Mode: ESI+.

MsmsSpectrum(title="F1", precursorMz=189.1637, charge="1+", peaks=[(189.1639, 100, "C14H21+ precursor"), (133.1013, 43, "C10H13+"), (119.0857, 29, "C9H11+"), (147.1170, 28, "C11H15+"), (107.0856, 17, "C8H11+"), (95.0857, 15, "C7H11+"), (105.0700, 15, "C8H9+"), (91.0543, 15, "C7H7+"), (161.1326, 11, "C12H17+"), (106.9046, 11), (81.0702, 10, "C6H9+"), (147.9313, 7), (93.0700, 7, "C7H9+"), (109.1014, 7, "C8H13+"), (121.1013, 6, "C9H13+"), (79.0544, 5, "C6H7+"), (67.0547, 5, "C5H7+"), (57.0704, 3, "C4H9+"), (69.0703, 2, "C5H9+"), (55.0549, 2, "C4H7+")])
ID: Ion formula C14H21+; adduct and structure open. Retention 606 s.

MsmsSpectrum(title="F2", precursorMz=225.1850, charge="1+", peaks=[(189.1638, 100, "C14H21+"), (207.1745, 63, "C14H23O+"), (133.1013, 38), (95.0856, 33, "C7H11+"), (109.1012, 30, "C8H13+"), (97.1013, 29, "C7H13+"), (69.0703, 27, "C5H9+"), (81.0702, 24, "C6H9+"), (119.0856, 22, "C9H11+"), (123.1169, 22, "C9H15+"), (147.1169, 21, "C11H15+"), (83.0857, 20, "C6H11+"), (165.1640, 17, "C12H21+"), (107.0855, 16, "C8H11+"), (67.0546, 15, "C5H7+"), (111.1169, 14, "C8H15+"), (55.0548, 13, "C4H7+"), (163.1483, 11, "C12H19+"), (93.0700, 10, "C7H9+"), (121.1013, 10, "C9H13+"), (151.1120, 10, "C10H15O+"), (161.1326, 9, "C12H17+"), (149.1325, 9, "C11H17+"), (137.0963, 9, "C9H13O+"), (105.0700, 8, "C8H9+"), (57.0705, 8, "C4H9+"), (135.1168, 8, "C10H15+"), (91.0543, 6), (71.0859, 6, "C5H11+"), (225.1843, 6, "C14H25O2+ precursor"), (85.0650, 6, "C5H9O+"), (123.0807, 5, "C8H11O+"), (111.0809, 5, "C7H11O+"), (125.0963, 5, "C8H13O+"), (97.0651, 4, "C6H9O+")])
ID: Level 3: related to the [M+H-H2O]+ ion of 12-Hydroxy lauric acid, O=C(O)CCCCCCCCCCCO, with +C2H2 (+26.0157 Da). That gives C14H25O2+. Reads as C2H2 more (two carbons and a double bond). Treat the relationship as a lead only. Retention 603 s.

MsmsSpectrum(title="F3", precursorMz=207.1744, charge="1+", peaks=[(207.1746, 100, "C14H23O+ precursor"), (189.1639, 97, "C14H21+"), (115.9642, 44), (133.1012, 38, "C10H13+"), (119.0857, 27, "C9H11+"), (109.1013, 24, "C8H13+"), (95.0856, 22, "C7H11+"), (81.0701, 21, "C6H9+"), (123.1168, 19, "C9H15+"), (147.1169, 19, "C11H15+"), (107.0857, 18, "C8H11+"), (67.0547, 16, "C5H7+"), (121.1013, 16, "C9H13+"), (163.1483, 14, "C12H19+"), (93.0700, 13, "C7H9+"), (161.1328, 11, "C12H17+"), (105.0700, 10, "C8H9+"), (91.0543, 10, "C7H7+"), (85.0650, 9, "C5H9O+"), (149.1326, 8, "C11H17+"), (135.1169, 8, "C10H15+"), (57.0704, 7, "C4H9+"), (133.9749, 6), (79.0546, 6, "C6H7+"), (165.9909, 6), (69.0703, 6, "C5H9+"), (137.0966, 5, "C9H13O+"), (71.0859, 5, "C5H11+"), (97.0648, 5, "C6H9O+"), (71.0496, 4, "C4H7O+")])
ID: Ion formula C14H23O+; adduct and structure open. Retention 610 s.

MsmsSpectrum(title="F4", precursorMz=227.2007, charge="1+", peaks=[(69.0703, 100, "C5H9+"), (191.1796, 98, "C14H23+"), (135.1169, 77), (83.0857, 65, "C6H11+"), (95.0856, 65, "C7H11+"), (121.1013, 60, "C9H13+"), (109.1013, 54, "C8H13+"), (57.0704, 52, "C4H9+"), (97.1013, 50, "C7H13+"), (81.0701, 45, "C6H9+"), (107.0856, 39, "C8H11+"), (55.0548, 39, "C4H7+"), (149.1328, 38, "C11H17+"), (71.0859, 38, "C5H11+"), (93.0700, 35, "C7H9+"), (97.0649, 33, "C6H9O+"), (209.1903, 32, "C14H25O+"), (139.1118, 29, "C9H15O+"), (111.0806, 24, "C7H11O+"), (111.1169, 22, "C8H15+"), (67.0546, 21, "C5H7+"), (85.1014, 21, "C6H13+"), (153.1274, 20, "C10H17O+"), (125.0962, 20, "C8H13O+"), (123.1171, 14, "C9H15+"), (79.0544, 13, "C6H7+"), (151.1481, 10, "C11H19+"), (99.0804, 9, "C6H11O+"), (115.0756, 9, "C6H11O2+"), (85.0649, 9, "C5H9O+"), (129.0911, 7, "C7H13O2+"), (167.1428, 7, "C11H19O+"), (83.0493, 6, "C5H7O+"), (73.0651, 6, "C4H9O+"), (101.0599, 6, "C5H9O2+"), (71.0496, 5, "C4H7O+")])
ID: Ion formula C14H27O2+; adduct and structure open. Retention 613 s.

MsmsSpectrum(title="F5", precursorMz=225.1851, charge="1+", peaks=[(189.1639, 100, "C14H21+"), (95.0857, 56, "C7H11+"), (207.1745, 55, "C14H23O+"), (81.0701, 45, "C6H9+"), (109.1014, 41, "C8H13+"), (133.1013, 37), (69.0703, 37, "C5H9+"), (97.1013, 32, "C7H13+"), (83.0857, 26, "C6H11+"), (123.1169, 25, "C9H15+"), (107.0857, 23, "C8H11+"), (165.1638, 23, "C12H21+"), (147.1171, 22, "C11H15+"), (119.0857, 22, "C9H11+"), (55.0548, 20, "C4H7+"), (67.0546, 19, "C5H7+"), (93.0700, 15, "C7H9+"), (161.1326, 13, "C12H17+"), (149.1329, 13, "C11H17+"), (111.1170, 13, "C8H15+"), (91.0542, 11, "C7H7+"), (151.1117, 11, "C10H15O+"), (121.1012, 11, "C9H13+"), (137.0965, 11, "C9H13O+"), (163.1482, 11, "C12H19+"), (105.0701, 9, "C8H9+"), (57.0704, 9, "C4H9+"), (97.0649, 9, "C6H9O+"), (225.1840, 9, "C14H25O2+ precursor"), (85.0648, 8, "C5H9O+"), (125.0965, 7, "C8H13O+"), (135.1175, 7, "C10H15+"), (71.0862, 7, "C5H11+"), (123.0809, 7, "C8H11O+"), (111.0810, 6, "C7H11O+"), (71.0498, 6)])
ID: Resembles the [M+H-H2O]+ spectrum of 5-hydroxyculmorin (CC1(C)C(O)CCC2(C)C3C(O)CC2(C)C(O)C31, m/z 237.1849); the precursor differs by -C. Ion formula C14H25O2+. The scaffold is a hypothesis. Retention 616 s.

MsmsSpectrum(title="F6", precursorMz=243.1956, charge="1+", peaks=[(189.1639, 100, "C14H21+"), (207.1746, 61, "C14H23O+"), (133.1013, 45, "C10H13+"), (109.1013, 37, "C8H13+"), (95.0856, 35, "C7H11+"), (97.1013, 32, "C7H13+"), (81.0701, 32, "C6H9+"), (69.0702, 32, "C5H9+"), (123.1170, 25, "C9H15+"), (83.0857, 24, "C6H11+"), (119.0856, 23, "C9H11+"), (147.1169, 20, "C11H15+"), (55.0548, 18, "C4H7+"), (107.0857, 16, "C8H11+"), (137.0961, 13), (67.0546, 13, "C5H7+"), (165.1638, 13, "C12H21+"), (121.1014, 12, "C9H13+"), (111.1168, 11, "C8H15+"), (151.1118, 11), (161.1327, 11, "C12H17+"), (93.0699, 11, "C7H9+"), (105.0702, 10, "C8H9+"), (163.1481, 10, "C12H19+"), (149.1322, 9, "C11H17+"), (91.0544, 9, "C7H7+"), (71.0858, 9, "C5H11+"), (85.0650, 9, "C5H9O+"), (135.1170, 8), (57.0705, 8, "C4H9+"), (125.0962, 6, "C8H13O+"), (99.0808, 6, "C6H11O+"), (97.0649, 5, "C6H9O+"), (123.0804, 5, "C8H11O+"), (111.0807, 5, "C7H11O+"), (71.0496, 4, "C4H7O+")])
ID: Ion formula C14H27O3+; adduct and structure open. Retention 610 s.

MsmsSpectrum(title="F7", precursorMz=279.2317, charge="1+", peaks=[(279.2310, 100, "C18H31O2+ precursor"), (95.0857, 98, "C7H11+"), (81.0701, 76, "C6H9+"), (109.1014, 54, "C8H13+"), (67.0547, 53, "C5H7+"), (121.1011, 34, "C9H13+"), (93.0700, 32, "C7H9+"), (107.0856, 30, "C8H11+"), (261.2218, 29, "C18H29O+"), (69.0703, 24, "C5H9+"), (123.1169, 23, "C9H15+"), (135.1170, 21, "C10H15+"), (243.2111, 21, "C18H27+"), (149.0237, 19), (83.0856, 15, "C6H11+"), (99.0442, 15, "C5H7O2+"), (149.1326, 15, "C11H17+"), (133.1014, 15, "C10H13+"), (145.1016, 14, "C11H13+"), (97.1015, 13, "C7H13+"), (149.0964, 13, "C10H13O+"), (55.0546, 13, "C4H7+"), (57.0704, 13, "C4H9+"), (219.2102, 12, "C16H27+"), (119.0858, 12, "C9H11+"), (71.0496, 10, "C4H7O+"), (131.0858, 10, "C10H11+"), (161.1326, 10, "C12H17+"), (147.1165, 9, "C11H15+"), (79.0543, 9, "C6H7+"), (187.1475, 9), (173.1320, 9), (71.0859, 8, "C5H11+"), (105.0696, 8, "C8H9+"), (182.0589, 8), (111.0805, 8, "C7H11O+")])
ID: Ion formula C18H31O2+; adduct and structure open. Retention 603 s.

MsmsSpectrum(title="F8", precursorMz=229.1801, charge="1+", peaks=[(161.1328, 100, "C12H17+"), (95.0856, 96, "C7H11+"), (179.1434, 57, "C12H19O+"), (81.0701, 49, "C6H9+"), (229.1796, 46, "C13H25O3+ precursor"), (119.0857, 35, "C9H11+"), (109.1016, 26, "C8H13+"), (133.1018, 25, "C10H13+"), (71.0859, 23, "C5H11+"), (83.0856, 22, "C6H11+"), (163.9401, 20), (67.0547, 20, "C5H7+"), (57.0341, 20, "C3H5O+"), (55.0548, 19, "C4H7+"), (164.9427, 17), (135.1167, 16, "C10H15+"), (57.0704, 15, "C4H9+"), (69.0703, 15, "C5H9+"), (121.1011, 13, "C9H13+"), (105.0700, 13, "C8H9+"), (137.1325, 13, "C10H17+"), (93.0700, 11, "C7H9+"), (97.1014, 9, "C7H13+"), (164.9848, 8), (91.0547, 8, "C7H7+"), (85.1013, 8, "C6H13+"), (186.9568, 7), (187.9579, 7), (111.0806, 6, "C7H11O+"), (85.0650, 6, "C5H9O+"), (155.1427, 6, "C10H19O+"), (188.0005, 6), (147.1165, 6, "C11H15+"), (165.1636, 6, "C12H21+"), (173.1544, 6, "C10H21O2+"), (123.1166, 5, "C9H15+")])
ID: Ion formula C13H25O3+; adduct and structure open. Retention 606 s.

MsmsSpectrum(title="F9", precursorMz=243.1954, charge="1+", peaks=[(95.0856, 100, "C7H11+"), (189.1639, 88, "C14H21+"), (109.1013, 81, "C8H13+"), (81.0701, 63, "C6H9+"), (243.1957, 62, "C14H27O3+ precursor"), (83.0857, 59, "C6H11+"), (97.1013, 56, "C7H13+"), (123.1169, 46, "C9H15+"), (207.1745, 45, "C14H23O+"), (133.1013, 36, "C10H13+"), (69.0703, 34, "C5H9+"), (67.0546, 28, "C5H7+"), (55.0548, 24, "C4H7+"), (107.0856, 24, "C8H11+"), (147.1170, 21, "C11H15+"), (179.1795, 20, "C13H23+"), (119.0856, 18, "C9H11+"), (93.0700, 14, "C7H9+"), (149.1325, 13, "C11H17+"), (121.1013, 12, "C9H13+"), (225.1849, 12, "C14H25O2+"), (111.1168, 11, "C8H15+"), (165.1642, 10, "C12H21+"), (71.0496, 10, "C4H7O+"), (125.0962, 10, "C8H13O+"), (137.0962, 10), (111.0805, 10, "C7H11O+"), (161.1329, 9, "C12H17+"), (151.1121, 9), (105.0700, 8, "C8H9+"), (163.1483, 8, "C12H19+"), (85.0650, 8, "C5H9O+"), (91.0542, 7, "C7H7+"), (57.0704, 7, "C4H9+"), (135.1168, 7), (79.0545, 6, "C6H7+")])
ID: Ion formula C14H27O3+; adduct and structure open. Retention 616 s.

MsmsSpectrum(title="F10", precursorMz=189.1638, charge="1+", peaks=[(189.1640, 100, "C14H21+ precursor"), (133.1013, 35, "C10H13+"), (106.9046, 26), (147.9312, 21), (147.1171, 18, "C11H15+"), (119.0858, 18, "C9H11+"), (95.0855, 12, "C7H11+"), (107.0859, 11, "C8H11+"), (91.0543, 10, "C7H7+"), (81.0701, 9, "C6H9+"), (161.1322, 9, "C12H17+"), (105.0700, 8, "C8H9+"), (93.0702, 6, "C7H9+"), (79.0546, 5, "C6H7+"), (121.1015, 4, "C9H13+"), (109.1015, 4, "C8H13+"), (67.0547, 4, "C5H7+"), (57.0705, 3, "C4H9+"), (83.0859, 3, "C6H11+"), (131.0858, 2, "C10H11+"), (148.0191, 2), (97.1012, 2, "C7H13+"), (165.9416, 2), (69.0703, 2, "C5H9+"), (130.0696, 2), (64.0714, 1)])
ID: Ion formula C14H21+; adduct and structure open. Retention 616 s.

MsmsSpectrum(title="F11", precursorMz=313.2377, charge="1+", peaks=[(109.1013, 100, "C8H13+"), (295.2274, 64, "C18H31O3+"), (81.0701, 48, "C6H9+"), (123.1169, 43, "C9H15+"), (95.0856, 42, "C7H11+"), (135.1164, 41, "C10H15+"), (187.1324, 41), (277.2166, 36, "C18H29O2+"), (249.2216, 33, "C17H29O+"), (149.1322, 32, "C11H17+"), (121.1011, 29, "C9H13+"), (133.1014, 27, "C10H13+"), (93.0700, 23, "C7H9+"), (67.0547, 22, "C5H7+"), (231.2109, 22, "C17H27+"), (83.0858, 15, "C6H11+"), (97.1012, 14, "C7H13+"), (169.1225, 14, "C10H17O2+"), (71.0494, 14), (259.2079, 14), (141.1272, 14), (161.1325, 13, "C12H17+"), (119.0855, 12, "C9H11+"), (107.0857, 12, "C8H11+"), (69.0702, 11, "C5H9+"), (57.0704, 10), (91.0542, 9, "C7H7+"), (105.0698, 9, "C8H9+"), (99.0438, 9), (313.2383, 9, "C18H33O4+ precursor"), (163.1483, 8), (79.0542, 8, "C6H7+"), (173.1173, 8), (55.0547, 8, "C4H7+"), (147.1176, 7, "C11H15+"), (97.0648, 7, "C6H9O+")])
ID: Level 3: related to the [M+H]+ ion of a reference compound, O=C(O)CCCCCCCCCCC(=O)CCCCC(=O)O, with +CH2 -O (-1.9793 Da). Formula C18H32O4, [M+H]+. The formula is firmer than the structure. Retention 611 s.

MsmsSpectrum(title="F12", precursorMz=243.1954, charge="1+", peaks=[(189.1639, 100, "C14H21+"), (207.1747, 56, "C14H23O+"), (133.1013, 43, "C10H13+"), (109.1013, 41, "C8H13+"), (95.0857, 41, "C7H11+"), (97.1013, 35, "C7H13+"), (69.0703, 34, "C5H9+"), (81.0701, 34, "C6H9+"), (83.0858, 26, "C6H11+"), (123.1168, 25, "C9H15+"), (119.0857, 24, "C9H11+"), (147.1169, 22, "C11H15+"), (107.0855, 22, "C8H11+"), (67.0546, 19, "C5H7+"), (55.0548, 16, "C4H7+"), (165.1639, 15, "C12H21+"), (151.1118, 15), (137.0960, 14), (93.0700, 13, "C7H9+"), (121.1015, 12, "C9H13+"), (105.0699, 12, "C8H9+"), (161.1327, 12, "C12H17+"), (111.1167, 10, "C8H15+"), (163.1479, 10, "C12H19+"), (149.1325, 10, "C11H17+"), (123.0804, 10, "C8H11O+"), (91.0545, 9, "C7H7+"), (57.0704, 9, "C4H9+"), (135.1167, 8), (85.0650, 8, "C5H9O+"), (125.0963, 6, "C8H13O+"), (71.0859, 6, "C5H11+"), (71.0495, 6, "C4H7O+"), (111.0803, 6, "C7H11O+"), (97.0649, 5, "C6H9O+"), (79.0545, 5, "C6H7+")])
ID: Ion formula C14H27O3+; adduct and structure open. Retention 605 s.

MsmsSpectrum(title="F13", precursorMz=229.1798, charge="1+", peaks=[(229.1801, 100, "C13H25O3+ precursor"), (71.0859, 42, "C5H11+"), (95.0856, 40, "C7H11+"), (81.0701, 32, "C6H9+"), (57.0704, 29, "C4H9+"), (85.1014, 28, "C6H13+"), (155.1432, 22, "C10H19O+"), (164.9846, 22), (57.0340, 22, "C3H5O+"), (173.1539, 14, "C10H21O2+"), (188.0005, 13), (67.0546, 9, "C5H7+"), (89.0598, 8), (103.0755, 8, "C5H11O2+"), (137.1326, 8, "C10H17+"), (113.9637, 7), (69.0703, 6, "C5H9+"), (109.1013, 5, "C8H13+"), (83.0858, 5, "C6H11+"), (55.0548, 4, "C4H7+"), (163.9406, 4), (116.9632, 3), (164.9423, 3), (117.0909, 3, "C6H13O2+"), (119.0857, 2, "C9H11+"), (71.0495, 2, "C4H7O+"), (161.1328, 2, "C12H17+"), (85.0649, 2, "C5H9O+")])
ID: Ion formula C13H25O3+; adduct and structure open. Retention 601 s.

MsmsSpectrum(title="F14", precursorMz=189.1637, charge="1+", peaks=[(189.1639, 100, "C14H21+ precursor"), (133.1013, 43, "C10H13+"), (119.0856, 34, "C9H11+"), (147.1169, 26, "C11H15+"), (106.9047, 24), (107.0856, 18, "C8H11+"), (147.9312, 18), (95.0857, 16, "C7H11+"), (91.0544, 15, "C7H7+"), (161.1327, 14, "C12H17+"), (105.0702, 13, "C8H9+"), (81.0702, 9, "C6H9+"), (93.0700, 8, "C7H9+"), (121.1011, 7, "C9H13+"), (109.1014, 5, "C8H13+"), (67.0547, 5, "C5H7+"), (79.0544, 4, "C6H7+"), (69.0701, 3, "C5H9+"), (57.0703, 3, "C4H9+"), (165.9419, 3), (55.0544, 2, "C4H7+"), (71.0860, 2, "C5H11+"), (97.1015, 2, "C7H13+")])
ID: Ion formula C14H21+; adduct and structure open. Retention 611 s.

MsmsSpectrum(title="F15", precursorMz=199.1692, charge="1+", peaks=[(149.1326, 100, "C11H17+"), (83.0857, 54, "C6H11+"), (69.0703, 45, "C5H9+"), (167.1431, 43, "C11H19O+"), (93.0700, 29, "C7H9+"), (107.0856, 28, "C8H11+"), (81.0701, 23, "C6H9+"), (121.1012, 21, "C9H13+"), (55.0548, 18, "C4H7+"), (97.0649, 17, "C6H9O+"), (111.0805, 15, "C7H11O+"), (109.1012, 13, "C8H13+"), (95.0856, 13, "C7H11+"), (97.1013, 13, "C7H13+"), (57.0704, 11, "C4H9+"), (125.0025, 11), (158.0030, 11), (67.0546, 11, "C5H7+"), (106.9920, 9), (115.9641, 7), (71.0495, 7, "C4H7O+"), (79.0544, 7, "C6H7+"), (125.0963, 6, "C8H13O+"), (123.1168, 5, "C9H15+"), (199.1679, 4, "C12H23O2+ precursor")])
ID: Ion formula C12H23O2+; adduct and structure open. Retention 601 s.

MsmsSpectrum(title="F16", precursorMz=297.2423, charge="1+", peaks=[(279.2318, 100, "C18H31O2+"), (81.0701, 72, "C6H9+"), (95.0856, 68, "C7H11+"), (121.1012, 43, "C9H13+"), (109.1013, 36, "C8H13+"), (69.0703, 32, "C5H9+"), (67.0547, 32, "C5H7+"), (139.1118, 29, "C9H15O+"), (261.2216, 29, "C18H29O+"), (93.0699, 28, "C7H9+"), (123.1167, 22, "C9H15+"), (71.0859, 19, "C5H11+"), (99.0804, 17, "C6H11O+"), (107.0857, 17, "C8H11+"), (111.0440, 16, "C6H7O2+"), (79.0545, 15, "C6H7+"), (135.1169, 15, "C10H15+"), (279.1965, 14), (133.1011, 14, "C10H13+"), (97.1013, 14, "C7H13+"), (83.0858, 13, "C6H11+"), (97.0650, 13, "C6H9O+"), (147.1170, 13, "C11H15+"), (149.1329, 12, "C11H17+"), (137.1321, 11, "C10H17+"), (55.0548, 11, "C4H7+"), (57.0705, 10, "C4H9+"), (71.0496, 9, "C4H7O+"), (119.0857, 9, "C9H11+"), (243.2112, 9, "C18H27+"), (131.0858, 8, "C10H11+"), (83.0494, 8, "C5H7O+"), (85.1013, 8, "C6H13+"), (251.2012, 8, "C16H27O2+"), (85.0650, 7, "C5H9O+"), (111.1169, 7, "C8H15+")])
ID: Ion formula C18H33O3+; adduct and structure open. Retention 609 s.

MsmsSpectrum(title="F17", precursorMz=419.3151, charge="1+", peaks=[(71.0859, 100, "C5H11+"), (149.0236, 63, "C8H5O3+"), (85.1013, 61, "C6H13+"), (57.0704, 48, "C4H9+")])
ID: Best formula C26H42O4 as [M+H]+; not identified further. Retention 602 s.

MsmsSpectrum(title="F18", precursorMz=419.3157, charge="1+", peaks=[(71.0859, 100, "C5H11+"), (149.0236, 61, "C8H5O3+"), (85.1014, 60, "C6H13+"), (57.0704, 42, "C4H9+")])
ID: Formula C26H42O4 ([M+H]+), rings plus double bonds: 6. No structure assigned. Retention 613 s.

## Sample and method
Mass spectrometer: Q Exactive
Extract: methanol-water 1:1
Method: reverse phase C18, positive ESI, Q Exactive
Material: Cheese
Dataset: Burger ingredients common human diet
